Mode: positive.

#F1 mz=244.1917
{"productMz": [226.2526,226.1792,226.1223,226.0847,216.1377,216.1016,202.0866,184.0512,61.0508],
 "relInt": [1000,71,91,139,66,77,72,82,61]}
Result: Unassigned. tR 384 s.

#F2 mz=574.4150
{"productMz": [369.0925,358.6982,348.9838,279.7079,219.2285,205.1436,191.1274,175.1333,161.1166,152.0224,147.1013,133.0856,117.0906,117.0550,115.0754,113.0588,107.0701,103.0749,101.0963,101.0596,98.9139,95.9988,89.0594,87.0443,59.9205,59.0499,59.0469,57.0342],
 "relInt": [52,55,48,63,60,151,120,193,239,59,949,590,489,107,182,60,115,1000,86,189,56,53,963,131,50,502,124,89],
 "annotation": ["","","","","","C10H21O4+","C9H19O4+","C9H19O3+","C8H17O3+","","C7H15O3+","C6H13O3+","C6H13O2+","C5H9O3+","C6H11O2+","C6H9O2+","C4H11O3+","C5H11O2+","C6H13O+","C5H9O2+","","","C4H9O2+","C4H7O2+","","C3H7O+","","C3H5O+"]}
Result: C27H60NO11+; most likely C27H56O11 as [M+NH4]+. No structure assigned. Class: Organooxygen compounds. Estimated probability 0.93. tR 403 s.

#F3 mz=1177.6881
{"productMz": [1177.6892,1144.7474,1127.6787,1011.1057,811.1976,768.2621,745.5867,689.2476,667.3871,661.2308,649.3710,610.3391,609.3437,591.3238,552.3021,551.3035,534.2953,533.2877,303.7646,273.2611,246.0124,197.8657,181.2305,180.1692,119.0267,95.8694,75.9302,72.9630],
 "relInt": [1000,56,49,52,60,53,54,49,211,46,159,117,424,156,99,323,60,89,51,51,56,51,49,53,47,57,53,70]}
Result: No annotation. tR 406 s.

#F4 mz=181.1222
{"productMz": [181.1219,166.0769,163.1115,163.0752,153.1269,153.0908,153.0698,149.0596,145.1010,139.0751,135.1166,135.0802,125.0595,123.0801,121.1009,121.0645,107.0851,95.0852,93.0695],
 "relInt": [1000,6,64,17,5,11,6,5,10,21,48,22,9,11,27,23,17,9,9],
 "annotation": ["C11H17O2+ (precursor)","","C11H15O+","","C10H17O+","C9H13O2+","","","C11H13+","C8H11O2+","C10H15+","C9H11O+","C7H9O2+","C8H11O+","C9H13+","C8H9O+","C8H11+","C7H11+","C7H9+"]}
Result: C11H17O2+; most likely C11H16O2 as [M+H]+. No structure assigned. Estimated probability 0.75. tR 409 s.
Chance of each structure for C11H16O2 [M+H]+: Dihydroactinidiolide, CC1(C)CCCC2(C)OC(=O)C=C12: 0.18; something else: 0.82

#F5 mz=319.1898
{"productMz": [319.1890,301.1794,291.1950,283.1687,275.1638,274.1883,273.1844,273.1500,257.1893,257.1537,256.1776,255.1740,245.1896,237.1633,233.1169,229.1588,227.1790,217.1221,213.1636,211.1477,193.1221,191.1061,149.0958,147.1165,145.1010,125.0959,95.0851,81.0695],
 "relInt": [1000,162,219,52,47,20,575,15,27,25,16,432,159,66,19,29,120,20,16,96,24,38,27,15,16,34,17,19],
 "annotation": ["C19H27O4+ (precursor)","C19H25O3+","C18H27O3+","C19H23O2+","C17H23O3+","","C18H25O2+","","C18H25O+","C17H21O2+","","C18H23O+","C17H25O+","C18H21+","","C16H21O+","C17H23+","","","C16H19+","C12H17O2+","C12H15O2+","C10H13O+","","","C8H13O+","",""]}
Result: The ion is C19H27O4+. May be an in-source fragment. Estimated probability 1.00. tR 444 s.

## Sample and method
Source given for the study: environmental samples
Mass spectrometer: LTQ Orbitrap Elite
Study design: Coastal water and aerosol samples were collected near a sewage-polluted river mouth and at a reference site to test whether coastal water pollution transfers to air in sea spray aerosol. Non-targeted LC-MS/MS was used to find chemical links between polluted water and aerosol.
Material: sea spray aerosol on filter
Study: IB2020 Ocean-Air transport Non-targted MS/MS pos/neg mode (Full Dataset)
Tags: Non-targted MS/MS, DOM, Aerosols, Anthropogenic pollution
